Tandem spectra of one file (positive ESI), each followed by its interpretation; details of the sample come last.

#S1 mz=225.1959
69.0455:6[C3H5N2+] 93.0704:6[C7H9+] 95.0605:3 117.9799:3 131.9738:3 159.9685:3 165.0542:7 207.1854:100[C13H23N2+ (loss of H2O)] 208.1887:10 225.1957:48[precursor]
Best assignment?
Ion C13H25N2O+, likely [M+H]+ of C13H24N2O; structure open. (p = 0.96). Elutes at 541 s.
Structure candidates for C13H24N2O [M+H]+, most likely first: 0.36 1-(1H-imidazol-2-yl)decan-1-ol, CCCCCCCCCC(O)c1ncc[nH]1; 0.12 1-(1H-imidazol-2-yl)decan-2-ol, CCCCCCCCC(O)Cc1ncc[nH]1; 0.04 CCCCCCCCCC(O)c1cnc[nH]1 (in silico); 0.48 none of these

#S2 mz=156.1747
53.0393:1[C4H5+] 55.0550:3[C4H7+] 58.0660:9[C3H8N+ (loss of C7H14)] 69.0706:3[C5H9+ (loss of C5H13N)] 72.0814:2[C4H10N+ (loss of C6H12)] 74.0607:1 74.0971:2[C4H12N+ (loss of C6H10)] 83.0860:2[C6H11+ (loss of C4H11N)] 86.0969:1[C5H12N+ (loss of C5H10)] 95.0495:4 95.0858:3 100.1125:2[C6H14N+ (loss of C4H8)] 125.0024:1 126.1278:7[C8H16N+ (loss of C2H6)] 140.1432:5[C9H18N+ (loss of CH4)] 141.0005:2 141.1510:3 156.1746:100[precursor]
Identity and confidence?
Ion formula C10H22N+; adduct and structure open. (p = 1.00). Elutes at 542 s.
Structure candidates for C10H22N [M]+, most likely first: 0.10 1,1,4,4-tetramethylazepan-1-ium, CC1(C)CCC[N+](C)(C)CC1; 0.04 1,1,2,2,3,3-hexamethylpyrrolidin-1-ium, CC1(C)CC[N+](C)(C)C1(C)C; 0.86 none of these

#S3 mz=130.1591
53.0031:1 57.0707:26[C4H9+ (loss of C4H11N)] 58.0658:7[C3H8N+ (loss of C5H12)] 61.0768:1 72.0815:11[C4H10N+ (loss of C4H10)] 74.0969:7[C4H12N+ (loss of C4H8)] 75.0559:1 85.1017:47[C6H13+ (loss of C2H7N)] 86.1049:2 103.0867:7 130.1589:100[precursor]
Best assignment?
Ion formula C8H20N+; adduct and structure open. Class: Organonitrogen compounds. (p = 0.97). Elutes at 542 s.

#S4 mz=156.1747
53.0394:13[C4H5+] 57.0706:9[C4H9+ (loss of C6H13N)] 58.0659:16[C3H8N+ (loss of C7H14)] 70.0658:10[C4H8N+ (loss of C6H14)] 74.0607:28 74.0970:10[C4H12N+ (loss of C6H10)] 84.0815:8[C5H10N+ (loss of C5H12)] 95.0496:51 95.0859:32 98.0968:9[C6H12N+ (loss of C4H10)] 100.1126:17[C6H14N+ (loss of C4H8)] 102.0917:24 105.0449:17 125.0027:16 126.1278:100[C8H16N+ (loss of C2H6)] 140.1433:73[C9H18N+ (loss of CH4)] 141.0002:25 141.1512:43
Identity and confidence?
Ion formula C10H22N+; adduct and structure open. (p = 0.98). Elutes at 543 s.

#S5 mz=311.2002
69.0705:3 71.0862:6[C5H11+] 89.0601:5 95.0861:4 99.0442:3 99.0808:3 100.1124:12 107.0858:5[C8H11+] 121.1013:4[C9H13+] 195.1167:10[C15H15+] 219.1170:4 223.1115:100[C16H15O+ (loss of C5H12O)] 224.1149:17 237.1284:5[C17H17O+ (loss of C4H10O)] 241.1217:34[C16H17O2+ (loss of C5H10)] 293.1895:46[C21H25O+ (loss of H2O)] 294.1936:13 311.1995:73[precursor]
Which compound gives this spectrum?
Ion formula C21H27O2+; adduct and structure open. Class: Benzopyrans. (p = 1.00). Elutes at 543 s.

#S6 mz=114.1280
55.0551:7[C4H7+ (loss of C3H9N)] 56.0583:1 58.0659:1[C3H8N+ (loss of C4H8)] 69.0706:6[C5H9+ (loss of C2H7N)] 70.0658:2[C4H8N+ (loss of C3H8)] 71.0299:1 71.0862:2[C5H11+ (loss of C2H5N)] 79.0547:1 96.0809:1 97.1014:3[C7H13+ (loss of NH3)] 114.1279:100[precursor]
What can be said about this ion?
Ion C7H16N+, likely [M+H]+ of C7H15N; structure open. (p = 0.99). Elutes at 545 s.
Structure candidates for C7H15N [M+H]+, most likely first: 0.10 Azocane, C1CCCNCCC1; 0.04 2,6-Dimethylpiperidine, CC1CCCC(C)N1; 0.03 hept-6-en-1-amine, C=CCCCCCN; 0.03 N-ethenyl-3-methylbutan-1-amine, C=CNCCC(C)C; 0.80 none of these

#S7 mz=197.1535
81.0704:100[C6H9+] 84.0449:92 95.0858:44[C7H11+] 121.1014:54[C9H13+ (loss of C3H8O2)]
What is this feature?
Ion formula C12H21O2+; adduct and structure open. (p = 0.99). Elutes at 546 s.

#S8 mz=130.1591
53.0029:1 57.0708:19[C4H9+ (loss of C4H11N)] 58.0660:4[C3H8N+ (loss of C5H12)] 72.0813:6[C4H10N+ (loss of C4H10)] 74.0970:3[C4H12N+ (loss of C4H8)] 75.0560:1 80.9326:1 84.0813:1 85.1018:37[C6H13+ (loss of C2H7N)] 86.1052:1 103.0869:5 130.1591:100[precursor]
Which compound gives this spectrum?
Ion formula C8H20N+; adduct and structure open. (p = 0.97). Elutes at 546 s.

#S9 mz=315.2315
69.0706:8[C5H9+] 81.0705:26[C6H9+] 93.0703:43[C7H9+] 107.0860:14[C8H11+] 109.1014:17[C8H13+] 123.1168:10[C9H15+] 135.1168:54[C10H15+] 181.1223:14[C11H17O2+] 193.1222:77[C12H17O2+] 194.1256:11 207.1378:12[C13H19O2+] 221.1534:16[C14H21O2+ (loss of C7H10)] 231.1384:10[C15H19O2+ (loss of C6H12)] 233.1532:17[C15H21O2+ (loss of C6H10)] 235.1691:18[C15H23O2+ (loss of C6H8)] 247.1686:9[C16H23O2+ (loss of C5H8)] 259.1690:41[C17H23O2+ (loss of C4H8)] 315.2314:100[precursor]
Best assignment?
Ion C21H31O2+, likely [M+H]+ of C21H30O2; structure open. (p = 0.95). Elutes at 547 s.
Structure candidates for C21H30O2 [M+H]+, most likely first: 0.21 delta9-Tetrahydrocannabinol, CCCCCc1cc(O)c2c(c1)OC(C)(C)C1CCC(C)=CC21; 0.19 Cannabidiol, C=C(C)C1CCC(C)=CC1c1c(O)cc(CCCCC)cc1O; 0.04 Isotetrahydrocannabinol, C=C(C)C1CCC2(C)CC1c1c(O)cc(CCCCC)cc1O2; 0.04 C=C(C)C1CCC=C(C)C1c1c(O)cc(CCCCC)cc1O; 0.04 CC=CC1CCC(C)=CC1c1c(O)cc(CCCCC)cc1O; 0.48 none of these

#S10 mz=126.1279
55.0550:2 58.0660:100[C3H8N+ (loss of C5H8)] 59.0693:4 81.0704:4 84.9602:20 86.0970:25[C5H12N+ (loss of C3H4)] 102.9706:4 126.1279:27[precursor]
Annotation?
Ion formula C8H16N+; adduct and structure open. Possibly formed in the source. (p = 0.97). Elutes at 547 s.

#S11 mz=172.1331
58.0660:19 67.0550:44[C5H7+] 72.0451:9 74.0607:69 83.0861:12[C6H11+ (loss of C3H7NO2)] 86.0607:13 88.9529:9 89.0715:16 99.0808:30[C6H11O+ (loss of C3H7NO)] 100.1125:49 109.1015:100[C8H13+ (loss of CH5NO2)] 110.1049:10 112.1123:6 119.0857:7[C9H11+ (loss of 2 H2O + NH3)] 126.0914:21 130.1590:8 155.1064:13[C9H15O2+ (loss of NH3)] 172.1333:10[precursor]
What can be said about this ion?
Ion formula C9H18NO2+; adduct and structure open. (p = 1.00). Elutes at 548 s.

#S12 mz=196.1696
55.0550:6[C4H7+] 67.0549:5[C5H7+] 69.0706:9[C5H9+] 81.0705:37[C6H9+] 82.0741:7 83.0862:10[C6H11+] 91.0549:7[C7H7+] 93.0703:18[C7H9+] 95.0860:16[C7H11+] 107.0860:7[C8H11+ (loss of C4H11NO)] 119.0857:41[C9H11+ (loss of C3H11NO)] 121.1014:100[C9H13+ (loss of C3H9NO)] 122.1047:9 123.0809:6[C8H11O+ (loss of C4H11N)] 135.1171:5[C10H15+ (loss of C2H7NO)] 137.1322:19[C10H17+ (loss of C2H5NO)] 139.1119:22[C9H15O+ (loss of C3H7N)] 161.1333:31[C12H17+ (loss of H2O + NH3)]
Annotation?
Ion formula C12H22NO+; adduct and structure open. (p = 0.95). Elutes at 548 s.

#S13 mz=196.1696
55.0549:1[C4H7+] 81.0702:2[C6H9+] 84.0446:1[C4H6NO+] 95.0860:1[C7H11+] 121.1011:3[C9H13+ (loss of C3H9NO)] 137.1323:1[C10H17+ (loss of C2H5NO)] 161.1326:1[C12H17+ (loss of H2O + NH3)] 196.1695:100[precursor]
Identity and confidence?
Ion formula C12H22NO+; adduct and structure open. (p = 1.00). Elutes at 549 s.

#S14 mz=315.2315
69.0706:14[C5H9+] 81.0705:32[C6H9+] 93.0704:55[C7H9+] 107.0857:17[C8H11+] 109.1015:15[C8H13+] 123.0441:11[C7H7O2+] 123.1168:17[C9H15+] 135.1168:62[C10H15+] 181.1222:17[C11H17O2+] 193.1224:100[C12H17O2+] 194.1260:14 207.1378:10[C13H19O2+] 221.1536:18[C14H21O2+ (loss of C7H10)] 231.1380:11[C15H19O2+ (loss of C6H12)] 233.1535:19[C15H21O2+ (loss of C6H10)] 235.1696:25[C15H23O2+ (loss of C6H8)] 259.1689:41[C17H23O2+ (loss of C4H8)] 315.2314:97[precursor]
Which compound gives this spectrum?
Ion C21H31O2+, likely [M+H]+ of C21H30O2; structure open. (p = 0.95). Elutes at 549 s.
Structure candidates for C21H30O2 [M+H]+, most likely first: 0.21 delta9-Tetrahydrocannabinol, CCCCCc1cc(O)c2c(c1)OC(C)(C)C1CCC(C)=CC21; 0.19 Cannabidiol, C=C(C)C1CCC(C)=CC1c1c(O)cc(CCCCC)cc1O; 0.04 Isotetrahydrocannabinol, C=C(C)C1CCC2(C)CC1c1c(O)cc(CCCCC)cc1O2; 0.04 C=C(C)C1CCC=C(C)C1c1c(O)cc(CCCCC)cc1O; 0.04 CC=CC1CCC(C)=CC1c1c(O)cc(CCCCC)cc1O; 0.48 none of these

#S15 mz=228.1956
55.0551:26[C4H7+] 67.0551:40[C5H7+] 69.0706:29[C5H9+] 71.0499:18[C4H7O+] 81.0705:49[C6H9+] 83.0862:48[C6H11+] 90.9772:33 95.0860:100[C7H11+] 97.0653:12[C6H9O+] 97.1017:31[C7H13+] 100.1125:13[C6H14N+] 109.1014:63[C8H13+] 111.0806:8[C7H11O+] 119.0856:9[C9H11+] 133.1017:20[C10H13+ (loss of C3H13NO2)] 141.0006:22 175.1479:32[C13H19+ (loss of 2 H2O + NH3)] 209.1535:8
What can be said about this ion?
Ion formula C13H26NO2+; adduct and structure open. (p = 1.00). Elutes at 550 s.

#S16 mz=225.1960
58.0659:3 69.0454:7[C3H5N2+] 93.0702:5[C7H9+] 95.0609:4[C5H7N2+] 121.0646:3 165.0547:6 207.1855:100[C13H23N2+ (loss of H2O)] 208.1891:13 225.1957:53[precursor]
What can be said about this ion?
Ion C13H25N2O+, likely [M+H]+ of C13H24N2O; structure open. (p = 0.96). Elutes at 550 s.
Structure candidates for C13H24N2O [M+H]+, most likely first: 0.36 1-(1H-imidazol-2-yl)decan-1-ol, CCCCCCCCCC(O)c1ncc[nH]1; 0.12 1-(1H-imidazol-2-yl)decan-2-ol, CCCCCCCCC(O)Cc1ncc[nH]1; 0.04 CCCCCCCCCC(O)c1cnc[nH]1 (in silico); 0.48 none of these

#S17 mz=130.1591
57.0708:22[C4H9+ (loss of C4H11N)] 58.0658:6[C3H8N+ (loss of C5H12)] 58.0740:2 72.0816:9[C4H10N+ (loss of C4H10)] 73.0655:1 74.0973:2[C4H12N+ (loss of C4H8)] 75.0560:2 79.1013:1 85.1018:35[C6H13+ (loss of C2H7N)] 86.0971:2[C5H12N+ (loss of C3H8)] 86.1050:2 103.0869:5 130.1591:100[precursor]
Annotation?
Ion formula C8H20N+; adduct and structure open. Class: Organonitrogen compounds. (p = 0.97). Elutes at 552 s.

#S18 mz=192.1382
58.0659:3 72.0450:3 86.9932:2 100.0763:6[C5H10NO+ (loss of C7H8)] 110.0089:5 119.0493:100[C8H7O+ (loss of C4H11N)] 120.0526:12 128.0192:31 129.0206:6 130.0167:6 135.0442:5 146.0298:6 192.1382:85[precursor]
Which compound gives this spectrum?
Ion formula C12H18NO+; adduct and structure open. Class: Benzene and substituted derivatives. (p = 1.00). Elutes at 552 s.

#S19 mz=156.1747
53.0394:12[C4H5+] 57.0707:16[C4H9+ (loss of C6H13N)] 58.0659:13[C3H8N+ (loss of C7H14)] 70.0658:12[C4H8N+ (loss of C6H14)] 74.0608:45 74.0970:13[C4H12N+ (loss of C6H10)] 85.1017:13[C6H13+ (loss of C4H9N)] 95.0496:47 95.0860:33 100.1124:13[C6H14N+ (loss of C4H8)] 102.0919:21 105.0449:14 112.0759:12 125.0024:16 126.1278:100[C8H16N+ (loss of C2H6)] 140.1433:73[C9H18N+ (loss of CH4)] 141.0002:26 141.1515:39
What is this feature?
Ion formula C10H22N+; adduct and structure open. (p = 0.98). Elutes at 552 s.

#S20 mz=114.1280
55.0551:7[C4H7+ (loss of C3H9N)] 58.0660:1[C3H8N+ (loss of C4H8)] 69.0706:6[C5H9+ (loss of C2H7N)] 70.0659:3[C4H8N+ (loss of C3H8)] 71.0861:2[C5H11+ (loss of C2H5N)] 79.0549:1 86.0605:1 97.1017:3[C7H13+ (loss of NH3)] 114.1280:100[precursor]
Best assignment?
Ion C7H16N+, likely [M+H]+ of C7H15N; structure open. (p = 0.99). Elutes at 554 s.
Structure candidates for C7H15N [M+H]+, most likely first: 0.10 Azocane, C1CCCNCCC1; 0.04 2,6-Dimethylpiperidine, CC1CCCC(C)N1; 0.03 hept-6-en-1-amine, C=CCCCCCN; 0.03 N-ethenyl-3-methylbutan-1-amine, C=CNCCC(C)C; 0.80 none of these

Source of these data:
Study organism: Water
Study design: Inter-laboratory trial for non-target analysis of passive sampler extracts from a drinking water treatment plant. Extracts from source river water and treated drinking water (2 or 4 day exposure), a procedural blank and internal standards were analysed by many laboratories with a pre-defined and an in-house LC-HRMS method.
This injection: material: drinking water passive sampler extract; method: in-house method, reversed-phase LC-HRMS
